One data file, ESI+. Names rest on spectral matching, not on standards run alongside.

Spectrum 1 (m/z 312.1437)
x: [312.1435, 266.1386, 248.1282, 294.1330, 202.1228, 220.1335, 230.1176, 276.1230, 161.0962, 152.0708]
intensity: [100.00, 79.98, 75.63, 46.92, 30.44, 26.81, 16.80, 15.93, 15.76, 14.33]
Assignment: C15H21NO6, seen as [M+H]+. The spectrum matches 3-Pyrrolidineacetic acid, 2-carboxy-4-[(1Z,3E,5R)-5-carboxy-1-methyl-1,3-hexadien-1-yl]-, (2S,3S,4S)-, CC(=CC=CC(C)C(=O)O)C1CNC(C(=O)O)C1CC(=O)O (MSI level 2). Class: Carboxylic acids and derivatives. RT 206 s.
Peaks: m/z 152.0708 C8H10NO2+; m/z 161.0962 C11H13O+; m/z 202.1228 C13H16NO+; m/z 220.1335 C13H18NO2+; m/z 230.1176 C14H16NO2+; m/z 248.1282 C14H18NO3+; m/z 266.1386 C14H20NO4+; m/z 276.1230 C15H18NO4+; m/z 294.1330 C15H20NO5+; m/z 312.1435 C15H22NO6+ (precursor)

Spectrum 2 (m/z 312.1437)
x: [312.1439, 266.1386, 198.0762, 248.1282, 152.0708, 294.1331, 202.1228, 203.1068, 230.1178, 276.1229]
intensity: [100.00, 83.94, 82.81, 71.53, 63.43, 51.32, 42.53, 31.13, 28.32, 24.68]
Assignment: Level 3: C15H21NO6 | [M+H]+ | 3-Pyrrolidineacetic acid, 2-carboxy-4-[(1Z,3E,5R)-5-carboxy-1-methyl-1,3-hexadien-1-yl]-, (2S,3S,4S)- or isomer | CC(=CC=CC(C)C(=O)O)C1CNC(C(=O)O)C1CC(=O)O. (Organic acids and derivatives > Carboxylic acids and derivatives). RT 193 s.
Peaks: m/z 152.0708 C8H10NO2+; m/z 198.0762 C9H12NO4+; m/z 202.1228 C13H16NO+; m/z 203.1068 C13H15O2+; m/z 230.1178 C14H16NO2+; m/z 248.1282 C14H18NO3+; m/z 266.1386 C14H20NO4+; m/z 276.1229 C15H18NO4+; m/z 294.1331 C15H20NO5+; m/z 312.1439 C15H22NO6+ (precursor)

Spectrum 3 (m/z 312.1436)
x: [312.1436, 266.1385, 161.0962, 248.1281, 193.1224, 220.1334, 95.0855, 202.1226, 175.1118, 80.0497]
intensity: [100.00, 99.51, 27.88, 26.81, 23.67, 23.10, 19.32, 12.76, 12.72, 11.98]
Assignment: C15H21NO6, seen as [M+H]+. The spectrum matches 3-Pyrrolidineacetic acid, 2-carboxy-4-[(1Z,3E,5R)-5-carboxy-1-methyl-1,3-hexadien-1-yl]-, (2S,3S,4S)-, CC(=CC=CC(C)C(=O)O)C1CNC(C(=O)O)C1CC(=O)O (MSI level 2). No standard was run, so an isomer is possible. Compound class: Carboxylic acids and derivatives. RT 199 s.
Peaks: m/z 80.0497 C5H6N+; m/z 95.0855 C7H11+; m/z 161.0962 C11H13O+; m/z 175.1118 C12H15O+; m/z 193.1224 C12H17O2+; m/z 202.1226 C13H16NO+; m/z 220.1334 C13H18NO2+; m/z 248.1281 C14H18NO3+; m/z 266.1385 C14H20NO4+; m/z 312.1436 C15H22NO6+ (precursor)

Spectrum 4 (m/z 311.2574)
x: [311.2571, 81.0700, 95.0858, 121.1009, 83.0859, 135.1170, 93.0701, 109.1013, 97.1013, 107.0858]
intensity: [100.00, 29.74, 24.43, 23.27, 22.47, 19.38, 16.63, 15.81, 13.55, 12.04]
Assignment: [M+H]+ of C19H34O3. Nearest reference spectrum S-Methoprene, COC(C)(C)CCCC(C)CC=CC(C)=CC(=O)OC(C)C; the fit is partial, so an isomer is as likely. The spectrum does not separate it from COC(C)(C)CCCC(C)C=CC=C(C)CC(=O)OC(C)C. Belongs to Prenol lipids. RT 607 s.
Peaks: m/z 81.0700 C6H9+; m/z 83.0859 C6H11+; m/z 93.0701 C7H9+; m/z 95.0858 C7H11+; m/z 97.1013 C7H13+; m/z 107.0858 C8H11+; m/z 109.1013 C8H13+; m/z 121.1009 C9H13+; m/z 135.1170 C10H15+; m/z 311.2571 C19H35O3+ (precursor)

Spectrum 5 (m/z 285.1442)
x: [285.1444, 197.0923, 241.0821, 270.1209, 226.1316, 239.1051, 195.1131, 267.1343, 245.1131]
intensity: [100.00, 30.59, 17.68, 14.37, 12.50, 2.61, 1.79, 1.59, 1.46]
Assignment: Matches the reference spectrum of Palythene. Formula C13H20N2O5, ion [M+H]+, structure CC=CNC1=C(OC)C(=NCC(=O)O)CC(O)(CO)C1. The spectrum does not separate it from CCC=NC1=C(OC)C(=NCC(=O)O)CC(O)(CO)C1. (Carboxylic acids and derivatives). RT 80 s.
Peaks: m/z 195.1131 C10H15N2O2+; m/z 197.0923 C9H13N2O3+; m/z 226.1316 C11H18N2O3+•; m/z 241.0821 C10H13N2O5+; m/z 267.1343 C13H19N2O4+; m/z 270.1209 C12H18N2O5+•; m/z 285.1444 C13H21N2O5+ (precursor)

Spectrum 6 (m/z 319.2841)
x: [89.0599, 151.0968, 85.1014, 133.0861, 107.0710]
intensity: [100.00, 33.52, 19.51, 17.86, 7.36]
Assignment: Tentative: Triethylene Glycol Monododecyl Ether (C18H38O4, [M+H]+), CCCCCCCCCCCCOCCOCCOCCO, or a close isomer. Branching and double-bond position are not determined by this spectrum. RT 655 s.
Peaks: m/z 85.1014 C6H13+; m/z 107.0710 C4H11O3+; m/z 151.0968 C6H15O4+

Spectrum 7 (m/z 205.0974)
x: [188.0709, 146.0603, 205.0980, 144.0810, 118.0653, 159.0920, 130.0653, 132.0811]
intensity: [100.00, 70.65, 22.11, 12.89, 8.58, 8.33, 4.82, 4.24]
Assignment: Tryptophan, C11H12N2O2, [M+H]+, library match (level 2). SMILES NC(Cc1c[nH]c2ccccc12)C(=O)O The spectrum does not separate it from O=C(O)CNCc1c[nH]c2ccccc12. (Organoheterocyclic compounds > Indoles and derivatives). RT 150 s.
Peaks: m/z 118.0653 C8H8N+; m/z 130.0653 C9H8N+; m/z 132.0811 C9H10N+; m/z 144.0810 C10H10N+; m/z 146.0603 C9H8NO+; m/z 159.0920 C10H11N2+; m/z 188.0709 C11H10NO2+; m/z 205.0980 C11H13N2O2+ (precursor)

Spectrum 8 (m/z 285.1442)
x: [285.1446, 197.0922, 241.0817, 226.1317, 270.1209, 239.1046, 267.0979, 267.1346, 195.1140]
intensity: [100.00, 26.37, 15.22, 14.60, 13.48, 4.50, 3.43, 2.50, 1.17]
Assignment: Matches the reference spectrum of Palythene. Formula C13H20N2O5, ion [M+H]+, structure CC=CNC1=C(OC)C(=NCC(=O)O)CC(O)(CO)C1. Ambiguous: CCC=NC1=C(OC)C(=NCC(=O)O)CC(O)(CO)C1 fits too. Class: Carboxylic acids and derivatives. RT 70 s.
Peaks: m/z 195.1140 C10H15N2O2+; m/z 197.0922 C9H13N2O3+; m/z 226.1317 C11H18N2O3+•; m/z 241.0817 C10H13N2O5+; m/z 267.1346 C13H19N2O4+; m/z 270.1209 C12H18N2O5+•; m/z 285.1446 C13H21N2O5+ (precursor)

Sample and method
Source given for the study: environmental samples
MS platform: Q Exactive
Material: seawater dissolved organic matter
Method: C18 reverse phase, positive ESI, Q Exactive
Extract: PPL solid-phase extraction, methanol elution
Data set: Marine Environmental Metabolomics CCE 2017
